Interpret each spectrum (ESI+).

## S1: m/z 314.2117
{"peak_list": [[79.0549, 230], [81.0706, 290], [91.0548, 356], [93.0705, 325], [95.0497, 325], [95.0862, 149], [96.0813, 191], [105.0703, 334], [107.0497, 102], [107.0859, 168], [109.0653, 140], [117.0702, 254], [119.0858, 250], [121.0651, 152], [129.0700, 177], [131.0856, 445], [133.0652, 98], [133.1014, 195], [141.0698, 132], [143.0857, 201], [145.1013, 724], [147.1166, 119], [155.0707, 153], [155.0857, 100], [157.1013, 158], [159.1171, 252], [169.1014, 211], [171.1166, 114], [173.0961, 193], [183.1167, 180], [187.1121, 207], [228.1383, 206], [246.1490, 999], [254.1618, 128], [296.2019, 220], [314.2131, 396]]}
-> The ion is C20H28NO2+. Observed at 568 s.
Annotated peaks: 314.2131: C20H28NO2+ (precursor) | 296.2019: C20H26NO+ (loss of H2O) | 246.1490: C15H20NO2+ (loss of C5H8) | 228.1383: C15H18NO+ (loss of C5H10O) | 187.1121: C13H15O+ (loss of C7H13NO) | 183.1167: C14H15+ (loss of C6H13NO2) | 173.0961: C12H13O+ (loss of C8H15NO) | 171.1166: C13H15+ (loss of C7H13NO2) | 169.1014: C13H13+ (loss of C7H15NO2) | 159.1171: C12H15+ (loss of C8H13NO2) | 157.1013: C12H13+ (loss of C8H15NO2) | 155.0857: C12H11+ (loss of C8H17NO2) | 147.1166: C11H15+ (loss of C9H13NO2) | 145.1013: C11H13+ (loss of C9H15NO2) | 143.0857: C11H11+ (loss of C9H17NO2) | 141.0698: C11H9+ (loss of C9H19NO2) | 133.1014: C10H13+ (loss of C10H15NO2) | 133.0652: C9H9O+ (loss of C11H19NO) | 131.0856: C10H11+ (loss of C10H17NO2) | 129.0700: C10H9+ (loss of C10H19NO2) | 121.0651: C8H9O+ (loss of C12H19NO) | 119.0858: C9H11+ (loss of C11H17NO2) | 117.0702: C9H9+ (loss of C11H19NO2) | 109.0653: C7H9O+ | 107.0859: C8H11+ | 107.0497: C7H7O+ | 105.0703: C8H9+ | 96.0813: C6H10N+ | 95.0862: C7H11+ | 95.0497: C6H7O+ | 93.0705: C7H9+ | 91.0548: C7H7+ | 81.0706: C6H9+ | 79.0549: C6H7+

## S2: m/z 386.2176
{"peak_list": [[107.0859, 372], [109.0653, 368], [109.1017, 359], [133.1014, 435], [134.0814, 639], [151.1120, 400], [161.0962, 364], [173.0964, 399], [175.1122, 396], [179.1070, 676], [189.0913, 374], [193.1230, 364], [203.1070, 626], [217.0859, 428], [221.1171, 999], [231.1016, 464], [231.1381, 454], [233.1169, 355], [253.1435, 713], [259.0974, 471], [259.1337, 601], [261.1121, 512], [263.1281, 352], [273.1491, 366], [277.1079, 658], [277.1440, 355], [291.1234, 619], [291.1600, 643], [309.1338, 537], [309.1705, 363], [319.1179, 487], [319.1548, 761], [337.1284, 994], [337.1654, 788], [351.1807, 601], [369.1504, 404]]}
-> The ion is C19H32NO7+. Observed at 483 s.
Annotated peaks: 351.1807: C19H27O6+ (loss of H2O + NH3) | 337.1654: C18H25O6+ (loss of CH7NO) | 319.1548: C18H23O5+ (loss of CH9NO2) | 309.1705: C17H25O5+ (loss of C2H7NO2) | 309.1338: C16H21O6+ (loss of C3H11NO) | 291.1600: C17H23O4+ (loss of C2H9NO3) | 291.1234: C16H19O5+ (loss of C3H13NO2) | 277.1440: C16H21O4+ (loss of C3H11NO3) | 273.1491: C17H21O3+ (loss of C2H11NO4) | 259.1337: C16H19O3+ (loss of C3H13NO4) | 253.1435: C14H21O4+ (loss of C5H11NO3) | 221.1171: C13H17O3+ (loss of C6H15NO4) | 203.1070: C13H15O2+ (loss of C6H17NO5) | 193.1230: C12H17O2+ (loss of C7H15NO5) | 189.0913: C12H13O2+ (loss of C7H19NO5) | 179.1070: C11H15O2+ | 175.1122: C12H15O+ | 173.0964: C12H13O+ | 161.0962: C11H13O+ | 151.1120: C10H15O+ | 133.1014: C10H13+ | 109.1017: C8H13+ | 109.0653: C7H9O+ | 107.0859: C8H11+

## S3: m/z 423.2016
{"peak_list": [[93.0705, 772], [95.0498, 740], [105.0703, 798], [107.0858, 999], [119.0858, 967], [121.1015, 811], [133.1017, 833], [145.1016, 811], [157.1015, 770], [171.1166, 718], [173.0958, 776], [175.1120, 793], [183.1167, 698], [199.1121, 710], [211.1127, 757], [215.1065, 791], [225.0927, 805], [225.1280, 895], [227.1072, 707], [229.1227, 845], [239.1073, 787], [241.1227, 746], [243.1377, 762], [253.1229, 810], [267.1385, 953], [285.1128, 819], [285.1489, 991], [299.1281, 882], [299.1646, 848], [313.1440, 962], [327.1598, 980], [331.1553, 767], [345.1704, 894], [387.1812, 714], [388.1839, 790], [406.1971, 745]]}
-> Likely formula C22H30O8 ([M+H]+, ion C22H31O8+). Observed at 439 s.
Annotated peaks: 387.1812: C22H27O6+ (loss of 2 H2O) | 345.1704: C20H25O5+ (loss of C2H6O3) | 331.1553: C19H23O5+ (loss of C3H8O3) | 327.1598: C20H23O4+ (loss of C2H8O4) | 313.1440: C19H21O4+ (loss of C3H10O4) | 299.1646: C19H23O3+ (loss of C3H8O5) | 285.1489: C18H21O3+ (loss of C4H10O5) | 241.1227: C16H17O2+ (loss of C6H14O6) | 229.1227: C15H17O2+ (loss of C7H14O6) | 227.1072: C15H15O2+ (loss of C7H16O6) | 225.1280: C16H17O+ (loss of C6H14O7) | 225.0927: C15H13O2+ (loss of C7H18O6) | 215.1065: C14H15O2+ | 211.1127: C15H15O+ | 199.1121: C14H15O+ | 183.1167: C14H15+ | 175.1120: C12H15O+ | 173.0958: C12H13O+ | 171.1166: C13H15+ | 157.1015: C12H13+ | 145.1016: C11H13+ | 133.1017: C10H13+ | 121.1015: C9H13+ | 119.0858: C9H11+ | 107.0858: C8H11+ | 105.0703: C8H9+ | 95.0498: C6H7O+ | 93.0705: C7H9+

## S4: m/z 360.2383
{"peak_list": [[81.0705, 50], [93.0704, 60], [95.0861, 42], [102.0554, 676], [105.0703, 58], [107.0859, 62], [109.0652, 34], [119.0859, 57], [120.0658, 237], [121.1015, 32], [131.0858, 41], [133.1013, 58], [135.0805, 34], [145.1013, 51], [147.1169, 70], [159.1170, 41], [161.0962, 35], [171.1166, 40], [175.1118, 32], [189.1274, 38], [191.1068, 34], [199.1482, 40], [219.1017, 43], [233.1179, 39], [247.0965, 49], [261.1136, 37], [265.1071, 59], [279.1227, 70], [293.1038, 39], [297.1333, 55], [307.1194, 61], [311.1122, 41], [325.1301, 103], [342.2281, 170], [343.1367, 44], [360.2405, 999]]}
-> Likely formula C18H33NO6 ([M+H]+, ion C18H34NO6+). Observed at 301 s.
Annotated peaks: 360.2405: C18H34NO6+ (precursor) | 342.2281: C18H32NO5+ (loss of H2O) | 199.1482: C15H19+ (loss of C3H15NO6) | 191.1068: C12H15O2+ (loss of C6H19NO4) | 189.1274: C13H17O+ (loss of C5H17NO5) | 175.1118: C12H15O+ (loss of C6H19NO5) | 171.1166: C13H15+ (loss of C5H19NO6) | 161.0962: C11H13O+ (loss of C7H21NO5) | 159.1170: C12H15+ | 147.1169: C11H15+ | 145.1013: C11H13+ | 135.0805: C9H11O+ | 133.1013: C10H13+ | 131.0858: C10H11+ | 121.1015: C9H13+ | 120.0658: C4H10NO3+ | 119.0859: C9H11+ | 109.0652: C7H9O+ | 107.0859: C8H11+ | 105.0703: C8H9+ | 102.0554: C4H8NO2+ | 95.0861: C7H11+ | 93.0704: C7H9+ | 81.0705: C6H9+

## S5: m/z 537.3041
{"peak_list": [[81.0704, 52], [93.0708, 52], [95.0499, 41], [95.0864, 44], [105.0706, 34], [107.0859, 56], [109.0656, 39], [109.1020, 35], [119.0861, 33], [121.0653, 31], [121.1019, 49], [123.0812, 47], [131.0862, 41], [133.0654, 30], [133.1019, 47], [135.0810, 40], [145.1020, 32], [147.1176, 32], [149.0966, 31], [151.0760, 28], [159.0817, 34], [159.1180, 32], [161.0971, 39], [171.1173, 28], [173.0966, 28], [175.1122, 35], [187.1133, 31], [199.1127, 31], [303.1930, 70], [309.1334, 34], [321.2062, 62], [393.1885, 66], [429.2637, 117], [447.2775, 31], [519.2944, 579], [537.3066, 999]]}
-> Likely formula C27H46O9 ([M+Na]+, ion C27H46NaO9+). Observed at 579 s.
Annotated peaks: 537.3066: C27H46NaO9+ (precursor) | 519.2944: C27H44NaO8+ (loss of H2O) | 447.2775: C26H39O6+ (loss of CH7NaO3) | 393.1885: C19H30NaO7+ (loss of C8H16O2) | 321.2062: C19H29O4+ | 309.1334: C16H21O6+ | 199.1127: C14H15O+ | 187.1133: C13H15O+ | 175.1122: C12H15O+ | 173.0966: C12H13O+ | 171.1173: C13H15+ | 161.0971: C11H13O+ | 159.1180: C12H15+ | 159.0817: C11H11O+ | 151.0760: C9H11O2+ | 149.0966: C10H13O+ | 147.1176: C11H15+ | 145.1020: C11H13+ | 135.0810: C9H11O+ | 133.1019: C10H13+ | 133.0654: C9H9O+ | 131.0862: C10H11+ | 123.0812: C8H11O+ | 121.1019: C9H13+ | 121.0653: C8H9O+ | 119.0861: C9H11+ | 109.1020: C8H13+ | 109.0656: C7H9O+ | 107.0859: C8H11+ | 105.0706: C8H9+ | 95.0864: C7H11+ | 95.0499: C6H7O+ | 93.0708: C7H9+ | 81.0704: C6H9+

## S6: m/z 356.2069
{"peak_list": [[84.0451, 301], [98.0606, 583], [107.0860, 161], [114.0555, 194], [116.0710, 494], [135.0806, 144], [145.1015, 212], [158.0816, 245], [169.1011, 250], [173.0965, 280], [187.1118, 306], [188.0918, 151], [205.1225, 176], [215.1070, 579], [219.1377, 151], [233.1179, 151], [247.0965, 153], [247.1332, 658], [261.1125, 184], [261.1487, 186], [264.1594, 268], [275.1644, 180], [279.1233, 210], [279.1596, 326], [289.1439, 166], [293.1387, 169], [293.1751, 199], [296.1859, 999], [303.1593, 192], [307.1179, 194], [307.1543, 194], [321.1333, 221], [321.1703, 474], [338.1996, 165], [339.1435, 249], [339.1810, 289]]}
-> The ion is C18H30NO6+. Observed at 447 s.
Annotated peaks: 339.1810: C18H27O6+ (loss of NH3) | 321.1703: C18H25O5+ (loss of H2O + NH3) | 307.1543: C17H23O5+ (loss of CH7NO) | 303.1593: C18H23O4+ (loss of 2 H2O + NH3) | 296.1859: C16H26NO4+ (loss of C2H4O2) | 293.1751: C17H25O4+ (loss of CH5NO2) | 293.1387: C16H21O5+ (loss of C2H9NO) | 289.1439: C17H21O4+ (loss of CH9NO2) | 279.1596: C16H23O4+ (loss of C2H7NO2) | 279.1233: C15H19O5+ (loss of C3H11NO) | 275.1644: C17H23O3+ (loss of CH7NO3) | 264.1594: C15H22NO3+ (loss of C3H8O3) | 261.1487: C16H21O3+ (loss of C2H9NO3) | 261.1125: C15H17O4+ (loss of C3H13NO2) | 247.1332: C15H19O3+ (loss of C3H11NO3) | 205.1225: C13H17O2+ (loss of C5H13NO4) | 188.0918: C8H14NO4+ (loss of C10H16O2) | 187.1118: C13H15O+ (loss of C5H15NO5) | 173.0965: C12H13O+ (loss of C6H17NO5) | 169.1011: C13H13+ (loss of C5H17NO6) | 158.0816: C7H12NO3+ (loss of C11H18O3) | 145.1015: C11H13+ | 135.0806: C9H11O+ | 116.0710: C5H10NO2+ | 114.0555: C5H8NO2+ | 107.0860: C8H11+ | 98.0606: C5H8NO+ | 84.0451: C4H6NO+

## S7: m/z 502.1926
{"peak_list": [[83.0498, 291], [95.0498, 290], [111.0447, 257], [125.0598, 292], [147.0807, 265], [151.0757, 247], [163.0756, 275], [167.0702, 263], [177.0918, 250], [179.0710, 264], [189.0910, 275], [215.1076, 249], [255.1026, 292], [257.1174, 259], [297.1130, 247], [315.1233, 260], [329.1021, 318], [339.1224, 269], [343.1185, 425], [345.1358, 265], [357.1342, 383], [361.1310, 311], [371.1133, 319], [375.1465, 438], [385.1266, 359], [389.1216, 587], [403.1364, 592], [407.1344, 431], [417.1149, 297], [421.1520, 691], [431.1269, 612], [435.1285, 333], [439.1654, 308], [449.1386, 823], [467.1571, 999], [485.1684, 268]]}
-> Likely formula C22H28O12 ([M+NH4]+, ion C22H32NO12+). Observed at 251 s.
Annotated peaks: 485.1684: C22H29O12+ (loss of NH3) | 467.1571: C22H27O11+ (loss of H2O + NH3) | 435.1285: C21H23O10+ (loss of CH9NO2) | 421.1520: C21H25O9+ (loss of CH7NO3) | 407.1344: C20H23O9+ (loss of C2H9NO3) | 375.1465: C20H23O7+ (loss of C2H9NO5) | 371.1133: C20H19O7+ (loss of C2H13NO5) | 357.1342: C20H21O6+ (loss of C2H11NO6) | 345.1358: C19H21O6+ (loss of C3H11NO6) | 343.1185: C19H19O6+ (loss of C3H13NO6) | 257.1174: C16H17O3+ | 255.1026: C16H15O3+ | 215.1076: C14H15O2+ | 189.0910: C12H13O2+ | 179.0710: C10H11O3+ | 177.0918: C11H13O2+ | 167.0702: C9H11O3+ | 163.0756: C10H11O2+ | 151.0757: C9H11O2+ | 147.0807: C10H11O+ | 125.0598: C7H9O2+ | 111.0447: C6H7O2+ | 95.0498: C6H7O+ | 83.0498: C5H7O+

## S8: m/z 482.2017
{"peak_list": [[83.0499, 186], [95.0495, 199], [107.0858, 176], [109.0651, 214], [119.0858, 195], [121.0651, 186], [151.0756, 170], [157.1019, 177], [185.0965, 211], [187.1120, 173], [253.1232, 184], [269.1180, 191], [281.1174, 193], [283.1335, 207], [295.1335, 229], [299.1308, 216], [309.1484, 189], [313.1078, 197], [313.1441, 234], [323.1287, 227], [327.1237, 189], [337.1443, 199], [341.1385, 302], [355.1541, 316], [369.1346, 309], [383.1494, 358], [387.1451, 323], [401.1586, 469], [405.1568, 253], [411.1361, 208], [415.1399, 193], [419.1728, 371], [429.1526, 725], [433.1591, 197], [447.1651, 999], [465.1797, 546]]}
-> The ion is C23H32NO10+. Observed at 307 s.
Annotated peaks: 447.1651: C23H27O9+ (loss of H2O + NH3) | 419.1728: C22H27O8+ (loss of CH5NO2) | 415.1399: C22H23O8+ (loss of CH9NO2) | 405.1568: C21H25O8+ (loss of C2H7NO2) | 387.1451: C21H23O7+ (loss of C2H9NO3) | 383.1494: C22H23O6+ (loss of CH9NO4) | 369.1346: C21H21O6+ (loss of C2H11NO4) | 355.1541: C21H23O5+ (loss of C2H9NO5) | 341.1385: C20H21O5+ (loss of C3H11NO5) | 337.1443: C21H21O4+ (loss of C2H11NO6) | 323.1287: C20H19O4+ (loss of C3H13NO6) | 313.1441: C19H21O4+ (loss of C4H11NO6) | 299.1308: C21H17NO+• | 283.1335: C18H19O3+ (loss of C5H13NO7) | 269.1180: C17H17O3+ | 253.1232: C17H17O2+ | 187.1120: C13H15O+ | 185.0965: C13H13O+ | 157.1019: C12H13+ | 151.0756: C9H11O2+ | 121.0651: C8H9O+ | 119.0858: C9H11+ | 109.0651: C7H9O+ | 107.0858: C8H11+ | 95.0495: C6H7O+ | 83.0499: C5H7O+

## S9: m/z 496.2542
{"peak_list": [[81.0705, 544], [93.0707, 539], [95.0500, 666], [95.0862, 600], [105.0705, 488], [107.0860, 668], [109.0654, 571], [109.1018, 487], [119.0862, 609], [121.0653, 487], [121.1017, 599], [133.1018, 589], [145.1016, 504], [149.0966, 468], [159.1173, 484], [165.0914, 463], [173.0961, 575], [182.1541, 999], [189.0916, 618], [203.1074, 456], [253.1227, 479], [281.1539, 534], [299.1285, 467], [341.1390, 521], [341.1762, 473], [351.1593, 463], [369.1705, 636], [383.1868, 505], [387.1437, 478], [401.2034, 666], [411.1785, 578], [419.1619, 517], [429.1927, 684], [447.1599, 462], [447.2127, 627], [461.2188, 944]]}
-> The ion is C25H38NO9+. Observed at 503 s.
Annotated peaks: 461.2188: C25H33O8+ (loss of H2O + NH3) | 429.1927: C24H29O7+ (loss of CH9NO2) | 383.1868: C23H27O5+ (loss of C2H11NO4) | 369.1705: C22H25O5+ (loss of C3H13NO4) | 351.1593: C22H23O4+ (loss of C3H15NO5) | 253.1227: C17H17O2+ | 203.1074: C13H15O2+ | 189.0916: C12H13O2+ | 182.1541: C11H20NO+ | 173.0961: C12H13O+ | 165.0914: C10H13O2+ | 159.1173: C12H15+ | 149.0966: C10H13O+ | 145.1016: C11H13+ | 133.1018: C10H13+ | 121.1017: C9H13+ | 121.0653: C8H9O+ | 119.0862: C9H11+ | 109.1018: C8H13+ | 109.0654: C7H9O+ | 107.0860: C8H11+ | 105.0705: C8H9+ | 95.0862: C7H11+ | 95.0500: C6H7O+ | 93.0707: C7H9+ | 81.0705: C6H9+

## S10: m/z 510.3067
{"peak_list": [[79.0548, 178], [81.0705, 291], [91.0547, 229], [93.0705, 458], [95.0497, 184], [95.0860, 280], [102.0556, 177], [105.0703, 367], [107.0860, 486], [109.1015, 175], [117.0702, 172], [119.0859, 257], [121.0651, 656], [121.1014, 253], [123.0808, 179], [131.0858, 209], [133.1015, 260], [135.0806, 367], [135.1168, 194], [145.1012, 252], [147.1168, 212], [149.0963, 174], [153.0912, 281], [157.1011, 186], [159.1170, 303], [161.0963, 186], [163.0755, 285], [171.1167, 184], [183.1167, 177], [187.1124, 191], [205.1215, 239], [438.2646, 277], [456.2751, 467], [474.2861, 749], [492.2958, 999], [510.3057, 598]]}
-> The ion is C27H44NO8+. Observed at 521 s.
Annotated peaks: 510.3057: C27H44NO8+ (precursor) | 492.2958: C27H42NO7+ (loss of H2O) | 474.2861: C27H40NO6+ (loss of 2 H2O) | 456.2751: C27H38NO5+ (loss of 3 H2O) | 438.2646: C27H36NO4+ (loss of H8O4) | 187.1124: C13H15O+ | 183.1167: C14H15+ | 171.1167: C13H15+ | 163.0755: C10H11O2+ | 161.0963: C11H13O+ | 159.1170: C12H15+ | 157.1011: C12H13+ | 153.0912: C9H13O2+ | 149.0963: C10H13O+ | 147.1168: C11H15+ | 145.1012: C11H13+ | 135.1168: C10H15+ | 135.0806: C9H11O+ | 133.1015: C10H13+ | 131.0858: C10H11+ | 123.0808: C8H11O+ | 121.1014: C9H13+ | 121.0651: C8H9O+ | 119.0859: C9H11+ | 117.0702: C9H9+ | 109.1015: C8H13+ | 107.0860: C8H11+ | 105.0703: C8H9+ | 102.0556: C4H8NO2+ | 95.0860: C7H11+ | 95.0497: C6H7O+ | 93.0705: C7H9+ | 91.0547: C7H7+ | 81.0705: C6H9+ | 79.0548: C6H7+

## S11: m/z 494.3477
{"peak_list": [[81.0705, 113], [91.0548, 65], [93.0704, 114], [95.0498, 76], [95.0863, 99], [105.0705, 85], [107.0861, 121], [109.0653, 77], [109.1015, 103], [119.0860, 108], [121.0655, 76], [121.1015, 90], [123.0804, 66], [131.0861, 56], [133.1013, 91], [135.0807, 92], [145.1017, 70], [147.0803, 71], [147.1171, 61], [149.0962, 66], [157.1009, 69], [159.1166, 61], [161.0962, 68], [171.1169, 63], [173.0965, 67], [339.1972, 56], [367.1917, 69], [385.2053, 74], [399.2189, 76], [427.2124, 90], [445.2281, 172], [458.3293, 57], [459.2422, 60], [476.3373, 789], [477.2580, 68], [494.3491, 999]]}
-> The ion is C28H48NO6+. Observed at 579 s.
Annotated peaks: 494.3491: C28H48NO6+ (precursor) | 476.3373: C28H46NO5+ (loss of H2O) | 458.3293: C28H44NO4+ (loss of 2 H2O) | 173.0965: C12H13O+ | 171.1169: C13H15+ | 161.0962: C11H13O+ | 159.1166: C12H15+ | 157.1009: C12H13+ | 149.0962: C10H13O+ | 147.1171: C11H15+ | 147.0803: C10H11O+ | 145.1017: C11H13+ | 135.0807: C9H11O+ | 133.1013: C10H13+ | 131.0861: C10H11+ | 123.0804: C8H11O+ | 121.1015: C9H13+ | 121.0655: C8H9O+ | 119.0860: C9H11+ | 109.1015: C8H13+ | 109.0653: C7H9O+ | 107.0861: C8H11+ | 105.0705: C8H9+ | 95.0863: C7H11+ | 95.0498: C6H7O+ | 93.0704: C7H9+ | 91.0548: C7H7+ | 81.0705: C6H9+

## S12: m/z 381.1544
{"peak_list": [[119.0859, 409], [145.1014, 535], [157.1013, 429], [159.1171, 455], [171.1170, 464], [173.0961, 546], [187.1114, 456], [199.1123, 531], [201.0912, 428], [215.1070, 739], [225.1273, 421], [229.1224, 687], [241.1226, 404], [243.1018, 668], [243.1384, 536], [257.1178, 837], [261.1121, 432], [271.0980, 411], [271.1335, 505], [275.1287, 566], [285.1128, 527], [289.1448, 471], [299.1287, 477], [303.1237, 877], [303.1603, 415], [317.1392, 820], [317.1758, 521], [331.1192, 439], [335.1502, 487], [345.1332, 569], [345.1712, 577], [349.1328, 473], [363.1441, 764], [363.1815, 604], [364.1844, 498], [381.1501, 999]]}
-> No confident match or formula. Observed at 349 s.

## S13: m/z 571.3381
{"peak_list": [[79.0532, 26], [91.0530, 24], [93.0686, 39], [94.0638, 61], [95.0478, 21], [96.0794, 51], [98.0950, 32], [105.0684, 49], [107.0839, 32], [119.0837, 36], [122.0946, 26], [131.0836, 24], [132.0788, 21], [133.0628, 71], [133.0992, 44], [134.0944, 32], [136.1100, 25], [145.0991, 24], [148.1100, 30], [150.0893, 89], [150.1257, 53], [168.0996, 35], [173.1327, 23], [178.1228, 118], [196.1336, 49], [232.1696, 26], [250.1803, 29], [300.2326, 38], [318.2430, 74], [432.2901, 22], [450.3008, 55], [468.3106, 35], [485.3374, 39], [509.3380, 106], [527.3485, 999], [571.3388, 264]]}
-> Likely formula C32H46N2O7 ([M+H]+, ion C32H47N2O7+). Observed at 407 s.
Annotated peaks: 571.3388: C32H47N2O7+ (precursor) | 527.3485: C31H47N2O5+ (loss of CO2) | 509.3380: C31H45N2O4+ (loss of CH2O3) | 450.3008: C29H40NO3+ (loss of C3H7NO4) | 318.2430: C20H32NO2+ | 196.1336: C11H18NO2+ | 178.1228: C11H16NO+

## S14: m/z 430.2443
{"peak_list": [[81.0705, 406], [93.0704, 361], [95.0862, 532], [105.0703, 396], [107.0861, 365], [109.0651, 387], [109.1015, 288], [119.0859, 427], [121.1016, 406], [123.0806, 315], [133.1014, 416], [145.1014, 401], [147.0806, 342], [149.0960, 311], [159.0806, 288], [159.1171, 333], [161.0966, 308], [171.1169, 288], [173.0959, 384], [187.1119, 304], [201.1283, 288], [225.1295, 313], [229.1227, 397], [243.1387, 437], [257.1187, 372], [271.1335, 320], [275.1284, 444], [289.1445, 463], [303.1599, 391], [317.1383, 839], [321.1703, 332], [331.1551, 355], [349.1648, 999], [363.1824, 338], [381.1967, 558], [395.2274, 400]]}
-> Likely formula C21H32O8 ([M+NH4]+, ion C21H36NO8+). Observed at 577 s.
Annotated peaks: 363.1824: C20H27O6+ (loss of CH9NO2) | 349.1648: C19H25O6+ (loss of C2H11NO2) | 331.1551: C19H23O5+ (loss of C2H13NO3) | 321.1703: C18H25O5+ (loss of C3H11NO3) | 303.1599: C18H23O4+ (loss of C3H13NO4) | 229.1227: C15H17O2+ | 201.1283: C14H17O+ | 187.1119: C13H15O+ | 173.0959: C12H13O+ | 171.1169: C13H15+ | 161.0966: C11H13O+ | 159.1171: C12H15+ | 159.0806: C11H11O+ | 149.0960: C10H13O+ | 147.0806: C10H11O+ | 145.1014: C11H13+ | 133.1014: C10H13+ | 123.0806: C8H11O+ | 121.1016: C9H13+ | 119.0859: C9H11+ | 109.1015: C8H13+ | 109.0651: C7H9O+ | 107.0861: C8H11+ | 105.0703: C8H9+ | 95.0862: C7H11+ | 93.0704: C7H9+ | 81.0705: C6H9+

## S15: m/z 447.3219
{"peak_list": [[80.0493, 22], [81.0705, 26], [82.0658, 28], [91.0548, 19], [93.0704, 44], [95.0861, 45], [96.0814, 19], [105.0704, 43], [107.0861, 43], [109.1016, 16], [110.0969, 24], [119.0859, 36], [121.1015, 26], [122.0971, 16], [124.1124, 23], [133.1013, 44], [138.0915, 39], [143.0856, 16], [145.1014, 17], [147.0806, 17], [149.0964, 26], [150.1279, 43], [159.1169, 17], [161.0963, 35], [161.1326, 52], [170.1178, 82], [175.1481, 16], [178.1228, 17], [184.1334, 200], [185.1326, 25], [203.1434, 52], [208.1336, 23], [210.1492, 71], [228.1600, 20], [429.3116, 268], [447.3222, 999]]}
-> The ion is C26H43N2O4+. Observed at 458 s.
Annotated peaks: 447.3222: C26H43N2O4+ (precursor) | 429.3116: C26H41N2O3+ (loss of H2O) | 228.1600: C12H22NO3+ | 210.1492: C12H20NO2+ | 208.1336: C12H18NO2+ | 203.1434: C14H19O+ | 185.1326: C14H17+ | 184.1334: C10H18NO2+ | 178.1228: C11H16NO+ | 175.1481: C13H19+ | 170.1178: C9H16NO2+ | 161.1326: C12H17+ | 161.0963: C11H13O+ | 159.1169: C12H15+ | 150.1279: C10H16N+ | 149.0964: C10H13O+ | 147.0806: C10H11O+ | 145.1014: C11H13+ | 143.0856: C11H11+ | 138.0915: C8H12NO+ | 133.1013: C10H13+ | 124.1124: C8H14N+ | 122.0971: C8H12N+ | 121.1015: C9H13+ | 119.0859: C9H11+ | 110.0969: C7H12N+ | 109.1016: C8H13+ | 107.0861: C8H11+ | 105.0704: C8H9+ | 96.0814: C6H10N+ | 95.0861: C7H11+ | 93.0704: C7H9+ | 91.0548: C7H7+ | 82.0658: C5H8N+ | 81.0705: C6H9+ | 80.0493: C5H6N+

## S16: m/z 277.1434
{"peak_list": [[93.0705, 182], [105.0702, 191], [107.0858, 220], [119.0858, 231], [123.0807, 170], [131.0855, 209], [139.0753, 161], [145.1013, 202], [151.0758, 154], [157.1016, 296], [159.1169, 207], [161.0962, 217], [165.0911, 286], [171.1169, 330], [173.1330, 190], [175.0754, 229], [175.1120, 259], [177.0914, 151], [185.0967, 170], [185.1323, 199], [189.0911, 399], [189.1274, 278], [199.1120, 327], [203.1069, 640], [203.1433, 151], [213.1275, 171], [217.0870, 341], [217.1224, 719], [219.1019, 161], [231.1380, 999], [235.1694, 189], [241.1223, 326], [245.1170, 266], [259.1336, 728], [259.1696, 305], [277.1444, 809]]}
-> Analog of Psilostachyin B (C=C1C(=O)OC2C1CCC(C)=C1CCC(=O)OC12C); mass difference +14.0157, +CH2. Ion C16H21O4+, neutral C16H20O4. The formula is firmer than the structure. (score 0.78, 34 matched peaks). Observed at 544 s.
Annotated peaks: 277.1444: C16H21O4+ (precursor) | 259.1336: C16H19O3+ (loss of H2O) | 241.1223: C16H17O2+ (loss of 2 H2O) | 231.1380: C15H19O2+ (loss of CH2O2) | 217.1224: C14H17O2+ (loss of C2H4O2) | 217.0870: C13H13O3+ (loss of C3H8O) | 213.1275: C15H17O+ (loss of CH2O2 + H2O) | 203.1433: C14H19O+ (loss of C2H2O3) | 203.1069: C13H15O2+ (loss of C3H6O2) | 199.1120: C14H15O+ (loss of C2H6O3) | 189.1274: C13H17O+ (loss of C3H4O3) | 189.0911: C12H13O2+ (loss of C4H8O2) | 185.1323: C14H17+ (loss of C2H4O4) | 185.0967: C13H13O+ (loss of C3H8O3) | 177.0914: C11H13O2+ (loss of C5H8O2) | 175.1120: C12H15O+ (loss of C4H6O3) | 175.0754: C11H11O2+ (loss of C5H10O2) | 171.1169: C13H15+ (loss of C3H6O4) | 161.0962: C11H13O+ (loss of C5H8O3) | 159.1169: C12H15+ (loss of C4H6O4) | 157.1016: C12H13+ (loss of C4H8O4) | 145.1013: C11H13+ (loss of C5H8O4) | 131.0855: C10H11+ (loss of C6H10O4) | 119.0858: C9H11+ (loss of C7H10O4) | 107.0858: C8H11+ (loss of C8H10O4) | 105.0702: C8H9+ (loss of C8H12O4) | 93.0705: C7H9+ (loss of C9H12O4)

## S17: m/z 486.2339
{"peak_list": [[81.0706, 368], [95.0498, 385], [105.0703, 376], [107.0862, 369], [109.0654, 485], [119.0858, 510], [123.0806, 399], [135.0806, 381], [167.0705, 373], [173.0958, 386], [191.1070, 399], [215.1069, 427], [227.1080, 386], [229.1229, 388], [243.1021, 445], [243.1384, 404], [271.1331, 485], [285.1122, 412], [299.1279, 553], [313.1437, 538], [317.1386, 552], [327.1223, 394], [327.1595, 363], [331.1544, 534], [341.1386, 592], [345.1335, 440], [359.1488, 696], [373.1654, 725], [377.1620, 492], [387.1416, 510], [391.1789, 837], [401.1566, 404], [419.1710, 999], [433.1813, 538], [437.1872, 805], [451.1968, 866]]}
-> Likely formula C23H32O10 ([M+NH4]+, ion C23H36NO10+). Observed at 449 s.
Annotated peaks: 451.1968: C23H31O9+ (loss of H2O + NH3) | 419.1710: C22H27O8+ (loss of CH9NO2) | 377.1620: C20H25O7+ (loss of C3H11NO3) | 373.1654: C21H25O6+ (loss of C2H11NO4) | 341.1386: C20H21O5+ (loss of C3H15NO5) | 327.1595: C20H23O4+ (loss of C3H13NO6) | 243.1384: C16H19O2+ | 243.1021: C15H15O3+ | 229.1229: C15H17O2+ | 227.1080: C15H15O2+ | 215.1069: C14H15O2+ | 191.1070: C12H15O2+ | 173.0958: C12H13O+ | 167.0705: C9H11O3+ | 135.0806: C9H11O+ | 123.0806: C8H11O+ | 119.0858: C9H11+ | 109.0654: C7H9O+ | 107.0862: C8H11+ | 105.0703: C8H9+ | 95.0498: C6H7O+ | 81.0706: C6H9+

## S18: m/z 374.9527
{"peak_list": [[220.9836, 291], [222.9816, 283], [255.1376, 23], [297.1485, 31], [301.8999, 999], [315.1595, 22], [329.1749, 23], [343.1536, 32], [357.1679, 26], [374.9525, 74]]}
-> Unassigned. Observed at 537 s.

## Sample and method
Source given for the study: environmental samples
MS platform: Q Exactive
Preparation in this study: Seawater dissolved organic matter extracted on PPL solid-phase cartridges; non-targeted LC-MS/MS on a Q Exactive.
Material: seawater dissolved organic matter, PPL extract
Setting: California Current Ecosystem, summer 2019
Extract: PPL solid-phase extraction
Data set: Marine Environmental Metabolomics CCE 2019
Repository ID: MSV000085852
